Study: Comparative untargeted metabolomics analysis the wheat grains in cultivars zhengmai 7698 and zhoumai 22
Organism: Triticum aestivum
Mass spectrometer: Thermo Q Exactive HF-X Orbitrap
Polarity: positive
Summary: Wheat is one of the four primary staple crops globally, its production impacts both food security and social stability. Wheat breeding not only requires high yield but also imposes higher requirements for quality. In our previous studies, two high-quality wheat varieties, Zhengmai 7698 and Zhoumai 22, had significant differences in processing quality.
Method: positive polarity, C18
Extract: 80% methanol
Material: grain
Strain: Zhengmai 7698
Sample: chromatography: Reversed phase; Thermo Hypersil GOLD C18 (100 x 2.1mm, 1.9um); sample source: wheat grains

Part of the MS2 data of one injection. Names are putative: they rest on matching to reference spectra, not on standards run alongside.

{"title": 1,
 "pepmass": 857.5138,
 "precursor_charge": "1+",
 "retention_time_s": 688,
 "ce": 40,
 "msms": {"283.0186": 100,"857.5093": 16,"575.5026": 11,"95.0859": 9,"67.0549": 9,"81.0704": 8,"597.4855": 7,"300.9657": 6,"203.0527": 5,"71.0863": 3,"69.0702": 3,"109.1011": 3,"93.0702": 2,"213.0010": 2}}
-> Likely formula C43H79O13P ([M+Na]+, ion C43H79NaO13P+). Likely class: Glycerophospholipids. Confidence 0.97.
Peaks:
m/z 67.0549 C5H7+
m/z 81.0704 C6H9+
m/z 95.0859 C7H11+
m/z 203.0527 C6H12NaO6+
m/z 283.0186 C6H13NaO9P+
m/z 857.5093 precursor

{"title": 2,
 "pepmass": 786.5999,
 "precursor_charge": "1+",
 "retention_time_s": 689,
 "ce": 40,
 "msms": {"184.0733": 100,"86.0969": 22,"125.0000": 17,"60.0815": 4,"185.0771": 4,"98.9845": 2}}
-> phosphatidylcholine; PC 36:2; C44H84NO8P; [M+H]+.
Peaks:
m/z 86.0969 C5H12N+
m/z 125.0000 C2H6O4P+
m/z 184.0733 C5H15NO4P+

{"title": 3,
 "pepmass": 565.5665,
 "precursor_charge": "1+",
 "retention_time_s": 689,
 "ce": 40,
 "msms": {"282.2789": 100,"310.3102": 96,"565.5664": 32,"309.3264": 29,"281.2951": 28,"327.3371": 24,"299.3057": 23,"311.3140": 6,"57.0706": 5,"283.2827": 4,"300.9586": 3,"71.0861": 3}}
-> Likely formula C36H72N2O2 ([M+H]+, ion C36H73N2O2+). Confidence 0.99.
Ranked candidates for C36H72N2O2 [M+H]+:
N-[2-(hexadecanoylamino)ethyl]octadecanamide, CCCCCCCCCCCCCCCCCC(=O)NCCNC(=O)CCCCCCCCCCCCCCC 55%
not listed 45%
Peaks:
m/z 57.0706 C4H9+
m/z 281.2951 C18H37N2+
m/z 282.2789 C18H36NO+
m/z 299.3057 C18H39N2O+
m/z 309.3264 C20H41N2+
m/z 310.3102 C20H40NO+
m/z 327.3371 C20H43N2O+
m/z 565.5664 precursor

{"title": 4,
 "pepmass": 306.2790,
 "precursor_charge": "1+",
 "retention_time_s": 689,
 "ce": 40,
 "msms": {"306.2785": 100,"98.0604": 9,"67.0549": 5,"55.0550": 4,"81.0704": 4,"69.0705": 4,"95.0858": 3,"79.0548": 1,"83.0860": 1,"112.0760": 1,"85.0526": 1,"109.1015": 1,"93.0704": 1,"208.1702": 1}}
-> Likely formula C20H35NO ([M+H]+, ion C20H36NO+). Confidence 0.73.
Ranked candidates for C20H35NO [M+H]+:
2-[(8Z,11Z)-heptadeca-8,11-dienyl]-4,5-dihydro-1,3-oxazole, CCCCCC=CCC=CCCCCCCCC1=NCCO1 30%
not listed 70%
Peaks:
m/z 55.0550 C4H7+
m/z 67.0549 C5H7+
m/z 69.0705 C5H9+
m/z 79.0548 C6H7+
m/z 81.0704 C6H9+
m/z 83.0860 C6H11+
m/z 93.0704 C7H9+
m/z 95.0858 C7H11+
m/z 98.0604 C5H8NO+
m/z 109.1015 C8H13+ (C12H23NO lost)
m/z 112.0760 C6H10NO+ (C14H26 lost)
m/z 208.1702 C13H22NO+ (C7H14 lost)
m/z 306.2785 precursor

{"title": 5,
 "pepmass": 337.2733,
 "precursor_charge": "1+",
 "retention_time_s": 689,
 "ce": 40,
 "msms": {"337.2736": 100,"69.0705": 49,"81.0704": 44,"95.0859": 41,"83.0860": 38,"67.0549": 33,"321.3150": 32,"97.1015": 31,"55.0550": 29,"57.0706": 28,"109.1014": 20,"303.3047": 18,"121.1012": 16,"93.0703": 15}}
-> The ion is C21H37O3+. May be an in-source fragment. Confidence 1.00.
Peaks:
m/z 55.0550 C4H7+
m/z 57.0706 C4H9+
m/z 67.0549 C5H7+
m/z 69.0705 C5H9+
m/z 81.0704 C6H9+
m/z 83.0860 C6H11+
m/z 93.0703 C7H9+
m/z 95.0859 C7H11+
m/z 97.1015 C7H13+
m/z 109.1014 C8H13+
m/z 121.1012 C9H13+
m/z 337.2736 precursor

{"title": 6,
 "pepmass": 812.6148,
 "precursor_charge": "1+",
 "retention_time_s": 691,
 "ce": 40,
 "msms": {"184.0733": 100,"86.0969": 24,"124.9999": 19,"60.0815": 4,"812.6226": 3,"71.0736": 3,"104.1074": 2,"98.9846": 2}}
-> phosphatidylcholine; PC 38:3; C46H86NO8P; [M+H]+.
Peaks:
m/z 86.0969 C5H12N+
m/z 124.9999 C2H6O4P+
m/z 184.0733 C5H15NO4P+
m/z 812.6226 precursor

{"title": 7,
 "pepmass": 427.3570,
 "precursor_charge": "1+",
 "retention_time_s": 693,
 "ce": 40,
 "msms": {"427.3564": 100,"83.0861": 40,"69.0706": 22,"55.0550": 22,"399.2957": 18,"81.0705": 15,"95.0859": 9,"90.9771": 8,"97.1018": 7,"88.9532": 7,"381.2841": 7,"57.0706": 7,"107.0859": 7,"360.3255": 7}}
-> Formula only (level 4): ion C29H47O2+; adduct uncertain.
Peaks:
m/z 55.0550 C4H7+
m/z 57.0706 C4H9+
m/z 69.0706 C5H9+
m/z 81.0705 C6H9+
m/z 83.0861 C6H11+
m/z 95.0859 C7H11+
m/z 97.1018 C7H13+
m/z 107.0859 C8H11+
m/z 427.3564 precursor

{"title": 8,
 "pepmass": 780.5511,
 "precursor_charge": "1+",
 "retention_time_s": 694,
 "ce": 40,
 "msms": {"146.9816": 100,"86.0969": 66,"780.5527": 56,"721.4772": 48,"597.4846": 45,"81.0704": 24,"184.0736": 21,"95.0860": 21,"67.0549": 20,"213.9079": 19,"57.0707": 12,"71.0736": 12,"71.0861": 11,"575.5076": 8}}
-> The ion is C42H80NNaO8P+. Confidence 0.96.
Peaks:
m/z 57.0707 C4H9+
m/z 67.0549 C5H7+
m/z 71.0861 C5H11+
m/z 81.0704 C6H9+
m/z 86.0969 C5H12N+
m/z 95.0860 C7H11+
m/z 146.9816 C2H5NaO4P+
m/z 721.4772 C39H71NaO8P+ (C3H9N lost)
m/z 780.5527 precursor

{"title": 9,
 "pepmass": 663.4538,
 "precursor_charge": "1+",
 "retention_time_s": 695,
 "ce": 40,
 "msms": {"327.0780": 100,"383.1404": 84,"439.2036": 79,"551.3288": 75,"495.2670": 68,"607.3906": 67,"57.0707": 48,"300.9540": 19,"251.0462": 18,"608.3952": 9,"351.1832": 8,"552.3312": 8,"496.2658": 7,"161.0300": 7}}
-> Level 3: C42H63O4P | [M+H]+ | Tris(2,4-di-tert-butylphenyl)phosphate or isomer | c1cc(OP(=O)(Oc2ccc(C(C)(C)C)cc2C(C)(C)C)Oc2ccc(C(C)(C)C)cc2C(C)(C)C)c(C(C)(C)C)cc1C(C)(C)C. Compound class: Organic phosphoric acids and derivatives.
Peaks:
m/z 327.0780 C18H16O4P+
m/z 383.1404 C22H24O4P+
m/z 439.2036 C26H32O4P+
m/z 495.2670 C30H40O4P+ (C12H24 lost)
m/z 551.3288 C34H48O4P+ (C8H16 lost)
m/z 607.3906 C38H56O4P+ (C4H8 lost)

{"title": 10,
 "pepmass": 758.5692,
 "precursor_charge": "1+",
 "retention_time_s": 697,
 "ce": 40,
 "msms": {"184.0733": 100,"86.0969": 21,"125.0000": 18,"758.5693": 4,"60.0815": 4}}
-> phosphatidylcholine; PC 34:2; C42H80NO8P; [M+H]+.
Peaks:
m/z 86.0969 C5H12N+
m/z 125.0000 C2H6O4P+
m/z 184.0733 C5H15NO4P+
m/z 758.5693 precursor

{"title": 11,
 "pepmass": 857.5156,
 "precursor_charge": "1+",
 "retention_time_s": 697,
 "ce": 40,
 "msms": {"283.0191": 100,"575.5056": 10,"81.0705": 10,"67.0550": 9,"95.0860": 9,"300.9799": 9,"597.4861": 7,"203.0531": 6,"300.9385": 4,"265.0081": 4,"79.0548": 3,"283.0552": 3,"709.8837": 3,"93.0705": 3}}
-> Likely formula C43H79O13P ([M+Na]+, ion C43H79NaO13P+). Likely class: Glycerophospholipids. Confidence 0.96.
Peaks:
m/z 67.0550 C5H7+
m/z 81.0705 C6H9+
m/z 95.0860 C7H11+
m/z 203.0531 C6H12NaO6+
m/z 283.0191 C6H13NaO9P+
m/z 575.5056 C37H67O4+

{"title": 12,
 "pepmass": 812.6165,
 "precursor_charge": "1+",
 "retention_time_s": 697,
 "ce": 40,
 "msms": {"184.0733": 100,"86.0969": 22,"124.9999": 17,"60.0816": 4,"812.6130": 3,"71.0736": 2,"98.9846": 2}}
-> [M+H]+ of PC 38:3, C46H86NO8P (rule-based lipid annotation).
Peaks:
m/z 86.0969 C5H12N+
m/z 124.9999 C2H6O4P+
m/z 184.0733 C5H15NO4P+
m/z 812.6130 precursor

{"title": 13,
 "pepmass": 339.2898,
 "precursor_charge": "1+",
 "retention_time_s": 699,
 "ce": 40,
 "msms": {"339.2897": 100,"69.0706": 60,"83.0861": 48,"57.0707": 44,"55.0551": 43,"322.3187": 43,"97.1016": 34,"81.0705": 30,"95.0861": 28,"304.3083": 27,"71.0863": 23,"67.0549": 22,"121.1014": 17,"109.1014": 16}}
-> The ion is C21H39O3+. Confidence 1.00.
Peaks:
m/z 55.0551 C4H7+
m/z 57.0707 C4H9+
m/z 67.0549 C5H7+
m/z 69.0706 C5H9+
m/z 71.0863 C5H11+
m/z 81.0705 C6H9+
m/z 83.0861 C6H11+
m/z 95.0861 C7H11+
m/z 97.1016 C7H13+
m/z 109.1014 C8H13+
m/z 121.1014 C9H13+
m/z 339.2897 precursor

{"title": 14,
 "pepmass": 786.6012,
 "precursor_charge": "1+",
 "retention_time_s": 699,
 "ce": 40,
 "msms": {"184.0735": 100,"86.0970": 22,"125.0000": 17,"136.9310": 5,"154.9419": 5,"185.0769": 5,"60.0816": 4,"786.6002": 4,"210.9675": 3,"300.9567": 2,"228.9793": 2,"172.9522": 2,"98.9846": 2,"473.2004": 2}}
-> Fragments are those of a phosphatidylcholine. Mass fits PC 36:2, C44H84NO8P, as [M+H]+. Only the total of carbons and double bonds is known.
Peaks:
m/z 60.0816 C3H10N+
m/z 86.0970 C5H12N+
m/z 125.0000 C2H6O4P+
m/z 184.0735 C5H15NO4P+
m/z 786.6002 precursor

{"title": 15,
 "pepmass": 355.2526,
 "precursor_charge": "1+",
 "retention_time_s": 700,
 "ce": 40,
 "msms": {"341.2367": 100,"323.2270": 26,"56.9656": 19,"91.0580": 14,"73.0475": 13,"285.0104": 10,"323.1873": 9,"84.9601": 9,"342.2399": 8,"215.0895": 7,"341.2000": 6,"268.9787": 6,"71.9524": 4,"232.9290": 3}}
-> No confident match or formula.

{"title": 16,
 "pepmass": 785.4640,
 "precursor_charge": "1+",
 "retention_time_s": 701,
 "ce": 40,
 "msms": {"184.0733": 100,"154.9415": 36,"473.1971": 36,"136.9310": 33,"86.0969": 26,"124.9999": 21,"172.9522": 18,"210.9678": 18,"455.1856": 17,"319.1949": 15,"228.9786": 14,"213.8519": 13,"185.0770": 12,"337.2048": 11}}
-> Not annotated.

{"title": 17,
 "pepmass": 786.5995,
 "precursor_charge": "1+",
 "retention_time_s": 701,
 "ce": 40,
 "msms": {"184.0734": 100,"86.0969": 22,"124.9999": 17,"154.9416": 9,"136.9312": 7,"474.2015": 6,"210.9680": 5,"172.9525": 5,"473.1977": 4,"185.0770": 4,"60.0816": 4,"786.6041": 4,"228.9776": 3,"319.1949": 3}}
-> Lipid: PC 36:2 (C44H84NO8P, [M+H]+).
Peaks:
m/z 86.0969 C5H12N+
m/z 124.9999 C2H6O4P+
m/z 184.0734 C5H15NO4P+
m/z 786.6041 precursor

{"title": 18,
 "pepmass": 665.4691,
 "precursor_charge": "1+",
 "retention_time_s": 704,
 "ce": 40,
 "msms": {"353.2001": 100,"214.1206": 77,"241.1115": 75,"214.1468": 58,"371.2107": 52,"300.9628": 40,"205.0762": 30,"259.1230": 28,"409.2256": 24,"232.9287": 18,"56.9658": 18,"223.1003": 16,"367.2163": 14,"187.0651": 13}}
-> No confident match or formula.

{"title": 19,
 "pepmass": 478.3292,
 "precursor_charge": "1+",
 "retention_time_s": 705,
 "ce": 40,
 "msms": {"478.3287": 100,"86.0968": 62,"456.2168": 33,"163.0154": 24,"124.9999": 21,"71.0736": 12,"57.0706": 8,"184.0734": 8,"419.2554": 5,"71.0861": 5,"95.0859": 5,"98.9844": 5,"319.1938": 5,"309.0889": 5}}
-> The ion is C24H49NO6P+. Confidence 0.91.
Peaks:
m/z 57.0706 C4H9+
m/z 71.0861 C5H11+
m/z 86.0968 C5H12N+
m/z 95.0859 C7H11+
m/z 98.9844 H4O4P+
m/z 124.9999 C2H6O4P+
m/z 163.0154 C5H8O4P+
m/z 184.0734 C5H15NO4P+
m/z 419.2554 C21H40O6P+ (C3H9N lost)
m/z 478.3287 precursor

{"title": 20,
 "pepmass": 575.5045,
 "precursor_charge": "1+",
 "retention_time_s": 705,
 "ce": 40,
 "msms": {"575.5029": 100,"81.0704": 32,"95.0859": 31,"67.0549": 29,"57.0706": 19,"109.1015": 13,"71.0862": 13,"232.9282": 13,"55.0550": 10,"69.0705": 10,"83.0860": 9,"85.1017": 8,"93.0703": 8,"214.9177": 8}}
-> Likely formula C37H68O5 ([M+H-H2O]+, ion C37H67O4+). Likely class: Glycerolipids. Confidence 0.91.
Peaks:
m/z 55.0550 C4H7+
m/z 57.0706 C4H9+
m/z 67.0549 C5H7+
m/z 69.0705 C5H9+
m/z 71.0862 C5H11+
m/z 81.0704 C6H9+
m/z 83.0860 C6H11+
m/z 85.1017 C6H13+
m/z 93.0703 C7H9+
m/z 95.0859 C7H11+
m/z 109.1015 C8H13+
m/z 575.5029 precursor

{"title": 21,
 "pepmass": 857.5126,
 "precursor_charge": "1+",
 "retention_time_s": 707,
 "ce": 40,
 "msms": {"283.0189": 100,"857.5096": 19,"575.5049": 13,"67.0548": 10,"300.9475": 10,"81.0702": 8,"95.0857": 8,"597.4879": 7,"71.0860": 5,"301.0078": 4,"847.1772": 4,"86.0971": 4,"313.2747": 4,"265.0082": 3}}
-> Likely formula C43H79O13P ([M+Na]+, ion C43H79NaO13P+). Likely class: Glycerophospholipids. Confidence 0.96.
Peaks:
m/z 67.0548 C5H7+
m/z 71.0860 C5H11+
m/z 81.0702 C6H9+
m/z 95.0857 C7H11+
m/z 283.0189 C6H13NaO9P+
m/z 301.0078 C9H11NaO8P+
m/z 313.2747 C19H37O3+
m/z 857.5096 precursor

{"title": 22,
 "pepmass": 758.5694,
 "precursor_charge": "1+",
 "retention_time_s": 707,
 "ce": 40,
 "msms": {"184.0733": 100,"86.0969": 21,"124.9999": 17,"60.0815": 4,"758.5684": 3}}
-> [M+H]+ of PC 34:2, C42H80NO8P (rule-based lipid annotation).
Peaks:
m/z 86.0969 C5H12N+
m/z 124.9999 C2H6O4P+
m/z 184.0733 C5H15NO4P+
m/z 758.5684 precursor

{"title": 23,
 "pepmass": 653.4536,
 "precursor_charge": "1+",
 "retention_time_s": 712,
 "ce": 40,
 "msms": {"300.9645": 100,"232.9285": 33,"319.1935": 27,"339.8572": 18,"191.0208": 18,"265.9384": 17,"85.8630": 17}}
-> No confident match or formula.

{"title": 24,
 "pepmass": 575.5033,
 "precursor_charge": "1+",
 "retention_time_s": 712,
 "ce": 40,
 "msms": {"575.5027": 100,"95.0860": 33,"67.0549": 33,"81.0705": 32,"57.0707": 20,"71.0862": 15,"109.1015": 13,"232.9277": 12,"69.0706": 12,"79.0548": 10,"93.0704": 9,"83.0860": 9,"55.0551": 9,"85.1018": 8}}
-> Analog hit: DG 34:1 | [M+H-H2O]+ | delta -2.0157 | -H2. That gives C37H67O4+. Treat the relationship as a lead only.
Peaks:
m/z 55.0551 C4H7+
m/z 57.0707 C4H9+
m/z 67.0549 C5H7+
m/z 69.0706 C5H9+
m/z 71.0862 C5H11+
m/z 79.0548 C6H7+
m/z 81.0705 C6H9+
m/z 83.0860 C6H11+
m/z 85.1018 C6H13+
m/z 93.0704 C7H9+
m/z 95.0860 C7H11+
m/z 109.1015 C8H13+
m/z 575.5027 precursor

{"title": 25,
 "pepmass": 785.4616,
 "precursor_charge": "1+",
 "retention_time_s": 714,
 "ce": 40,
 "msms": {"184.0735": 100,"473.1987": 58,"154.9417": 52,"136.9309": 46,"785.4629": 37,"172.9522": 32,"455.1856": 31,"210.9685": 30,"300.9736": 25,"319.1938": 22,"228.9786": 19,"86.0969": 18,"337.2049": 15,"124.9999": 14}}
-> Not annotated.

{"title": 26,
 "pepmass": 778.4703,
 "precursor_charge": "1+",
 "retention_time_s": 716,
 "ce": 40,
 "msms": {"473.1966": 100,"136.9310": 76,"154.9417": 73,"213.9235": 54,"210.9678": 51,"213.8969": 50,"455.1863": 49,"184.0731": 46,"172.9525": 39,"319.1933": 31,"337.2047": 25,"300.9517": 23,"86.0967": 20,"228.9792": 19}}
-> No annotation.

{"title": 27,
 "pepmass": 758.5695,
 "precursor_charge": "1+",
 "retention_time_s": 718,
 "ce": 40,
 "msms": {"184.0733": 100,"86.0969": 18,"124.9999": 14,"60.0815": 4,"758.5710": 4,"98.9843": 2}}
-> Fragments are those of a phosphatidylcholine. Mass fits PC 34:2, C42H80NO8P, as [M+H]+. Sum composition; the individual chains are not resolved.
Peaks:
m/z 86.0969 C5H12N+
m/z 124.9999 C2H6O4P+
m/z 184.0733 C5H15NO4P+
m/z 758.5710 precursor

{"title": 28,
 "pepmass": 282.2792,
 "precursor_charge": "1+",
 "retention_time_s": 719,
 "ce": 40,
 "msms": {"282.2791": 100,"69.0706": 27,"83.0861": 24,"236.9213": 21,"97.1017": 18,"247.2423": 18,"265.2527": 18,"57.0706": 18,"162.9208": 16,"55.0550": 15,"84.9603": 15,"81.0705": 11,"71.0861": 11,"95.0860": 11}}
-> The ion is C18H36NO+. Confidence 0.99.
Peaks:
m/z 55.0550 C4H7+
m/z 57.0706 C4H9+
m/z 69.0706 C5H9+
m/z 71.0861 C5H11+
m/z 81.0705 C6H9+
m/z 83.0861 C6H11+ (C12H25NO lost)
m/z 95.0860 C7H11+ (C11H25NO lost)
m/z 97.1017 C7H13+ (C11H23NO lost)
m/z 247.2423 C18H31+ (H2O + NH3 lost)
m/z 265.2527 C18H33O+ (NH3 lost)
m/z 282.2791 precursor

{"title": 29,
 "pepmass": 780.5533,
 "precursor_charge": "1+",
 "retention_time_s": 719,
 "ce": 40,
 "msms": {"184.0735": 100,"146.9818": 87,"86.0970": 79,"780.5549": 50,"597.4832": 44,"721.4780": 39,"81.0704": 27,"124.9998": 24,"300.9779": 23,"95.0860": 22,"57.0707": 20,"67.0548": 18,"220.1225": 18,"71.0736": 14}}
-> The ion is C42H80NNaO8P+. Likely class: Glycerophospholipids. This ion alone may not settle the call. Confidence 0.96.
Peaks:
m/z 57.0707 C4H9+
m/z 67.0548 C5H7+
m/z 81.0704 C6H9+
m/z 86.0970 C5H12N+
m/z 95.0860 C7H11+
m/z 146.9818 C2H5NaO4P+
m/z 721.4780 C39H71NaO8P+ (C3H9N lost)
m/z 780.5549 precursor
